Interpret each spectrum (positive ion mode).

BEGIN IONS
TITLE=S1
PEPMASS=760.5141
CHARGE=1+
55.0532 15 C4H7+
57.0691 27 C4H9+
67.0535 10 C5H7+
69.0693 28 C5H9+
71.0850 24 C5H11+
72.0888 4
81.0694 29 C6H9+
85.1009 6 C6H13+
95.0841 24 C7H11+
97.1004 13 C7H13+
98.1029 10
101.0587 11 C5H9O2+
109.0997 29 C8H13+
122.1032 8
123.1156 12 C9H15+
137.1316 8 C10H17+
155.0098 17 C3H8O5P+
161.1319 15 C12H17+
175.1462 5
184.0722 42
187.1479 5 C14H19+
221.2260 5 C16H29+
239.2370 8 C16H31O+
263.2381 25
313.2739 12 C19H37O3+
337.2741 5 C21H37O3+
407.0905 5
575.5024 100 C37H67O4+
END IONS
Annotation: Lipid: PS 34:2 (C40H74NO10P, [M+H]+). tR 8.3 min.

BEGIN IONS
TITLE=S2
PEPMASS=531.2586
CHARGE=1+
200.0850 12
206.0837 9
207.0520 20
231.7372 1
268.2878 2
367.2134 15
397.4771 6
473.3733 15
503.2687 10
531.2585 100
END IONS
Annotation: No annotation. tR 8.2 min.

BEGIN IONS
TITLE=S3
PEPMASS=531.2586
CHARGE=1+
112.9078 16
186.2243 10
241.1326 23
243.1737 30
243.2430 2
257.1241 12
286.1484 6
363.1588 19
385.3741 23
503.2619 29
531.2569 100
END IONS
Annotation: No confident match or formula. tR 8.5 min.

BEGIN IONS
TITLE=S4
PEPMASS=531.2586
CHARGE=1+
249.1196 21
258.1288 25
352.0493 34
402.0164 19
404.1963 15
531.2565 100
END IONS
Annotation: No annotation. tR 8.4 min.

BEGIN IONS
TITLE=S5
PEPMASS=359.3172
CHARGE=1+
57.0326 3 C3H5O+
57.0692 10 C4H9+
67.0529 2
69.0691 3 C5H9+
71.0850 10 C5H11+
81.0691 6 C6H9+
83.0852 4 C6H11+
85.1003 10 C6H13+
95.0850 12 C7H11+
97.1010 7 C7H13+
109.1011 8 C8H13+
111.1157 4 C8H15+
123.1165 7 C9H15+
137.1321 7 C10H17+
151.1483 2 C11H19+
249.2581 5 C18H33+
267.2687 28 C18H35O+
285.2780 7 C18H37O2+
341.3043 100 C21H41O3+
342.3081 2
END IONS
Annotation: [M+H]+ of C21H42O4. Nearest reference: MG 18:0; the fit is partial. tR 9.2 min.

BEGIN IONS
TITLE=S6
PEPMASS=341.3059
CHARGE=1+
41.0382 14 C3H5+
43.0534 79 C3H7+
55.0535 17 C4H7+
57.0328 42 C3H5O+
57.0694 100 C4H9+
67.0535 10 C5H7+
69.0691 9 C5H9+
71.0854 27 C5H11+
81.0694 6 C6H9+
83.0853 7 C6H11+
85.1008 5 C6H13+
95.0844 13 C7H11+
END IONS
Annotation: The ion is C21H41O3+. tR 9.2 min.

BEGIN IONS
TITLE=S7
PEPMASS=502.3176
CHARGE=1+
57.0693 6
69.0324 3
69.0691 3
71.0488 5
79.0537 2 C6H7+
81.0699 3
83.0862 3
85.0644 12 C5H9O+
91.0533 3 C7H7+
93.0695 3
95.0847 3
99.0438 2
109.0650 4 C7H9O+
111.0797 7
125.0963 2
127.0755 3
129.0907 4
133.1011 100 C10H13+
141.0900 2
147.0811 4
149.0954 31 C10H13O+
153.0913 13 C9H13O2+
171.1014 31 C9H15O3+
189.1125 24 C9H17O4+
337.2017 2
485.2896 3 C29H41O6+
END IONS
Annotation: [M+NH4]+ of C29H40O6; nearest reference CCCc1ccc(C2OC(C(O)CO)C3OC(c4ccc(CCC)cc4)OC(CCC)C3O2)cc1, or a close isomer. tR 8.9 min.

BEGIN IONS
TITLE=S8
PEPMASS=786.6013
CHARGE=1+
86.0963 3
184.0730 98 C5H15NO4P+
786.6006 100 C44H85NO8P+ precursor
END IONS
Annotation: Level 3: PC 36:2 | C44H84NO8P | [M+H]+. tR 8.6 min.

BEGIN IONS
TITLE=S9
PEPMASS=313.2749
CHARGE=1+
43.0536 31 C3H7+
55.0175 2
55.0545 3
57.0328 18 C3H5O+
57.0692 100 C4H9+
67.0537 14 C5H7+
69.0692 20 C5H9+
71.0490 7 C4H7O+
71.0853 43 C5H11+
73.0638 10 C4H9O+
81.0693 29 C6H9+
83.0849 14 C6H11+
85.1009 39 C6H13+
93.0690 2
95.0845 48 C7H11+
97.1005 16 C7H13+
99.0812 2
103.0763 5
109.0995 11
117.0913 4 C6H13O2+
165.1627 3
239.2363 4
257.2464 9 C16H33O2+
313.2703 11 C19H37O3+ precursor
END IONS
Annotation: The ion is C19H37O3+. tR 8.7 min.

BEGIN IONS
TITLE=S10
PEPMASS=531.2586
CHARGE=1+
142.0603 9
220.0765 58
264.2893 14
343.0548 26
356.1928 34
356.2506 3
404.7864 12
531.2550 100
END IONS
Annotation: Unassigned. tR 8.5 min.

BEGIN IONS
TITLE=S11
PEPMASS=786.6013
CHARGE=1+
184.0729 13 C5H15NO4P+
185.0764 3
406.1433 1
601.5139 1 C39H69O4+
602.4806 1
602.5174 1
781.7270 1
782.1329 1
782.2861 1
783.9607 1
786.6010 100 C44H85NO8P+ precursor
END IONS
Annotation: Level 3: PC 36:2 | C44H84NO8P | [M+H]+. tR 9.0 min.

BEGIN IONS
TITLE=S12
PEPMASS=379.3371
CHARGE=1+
41.0382 3
55.0535 4
57.0692 26 C4H9+
67.0536 4
69.0691 100 C5H9+
81.0691 4 C6H9+
83.0855 18 C6H11+
95.0841 4 C7H11+
107.0845 5 C8H11+
109.1004 6 C8H13+
123.1165 3
125.1320 10 C9H17+
131.0849 5 C10H11+
133.1006 3
135.1159 3
145.1004 13 C11H13+
147.1172 4 C11H15+
149.1326 4 C11H17+
159.1167 13 C12H15+
161.1319 3
185.1322 4
199.1475 5 C15H19+
201.1639 3
213.1645 3
239.1784 3
253.1949 8 C19H25+
309.2562 3
379.3351 5 C28H43+ precursor
END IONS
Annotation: The ion is C28H43+. tR 8.5 min.
Possible structures (probability): Ergosterol, CC(C)C(C)C=CC(C)C1CCC2C3=CC=C4CC(O)CCC4(C)C3CCC21C as [M+H-H2O]+ 26% | CC(C)C(C)C=CC(C)C1CCC2C3C(O)C=C4CC(O)CCC4(C)C3CCC12C as [M+H-2H2O]+ 8% | CC1=C(C=CC2=CCCC3(C)C2CCC3C(C)C=CC(C)C(C)C)CC(O)CC1 as [M+H-H2O]+ 4% | ergosta-7,22-diene-3beta,6beta-diol, CC(C)C(C)C=CC(C)C1CCC2C3=CC(O)C4CC(O)CCC4(C)C3CCC21C as [M+H-2H2O]+ 3% | not listed 59%

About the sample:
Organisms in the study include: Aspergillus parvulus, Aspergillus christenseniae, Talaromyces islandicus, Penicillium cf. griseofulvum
Mass spectrometer: 6545 Q-TOF LC/MS
Title: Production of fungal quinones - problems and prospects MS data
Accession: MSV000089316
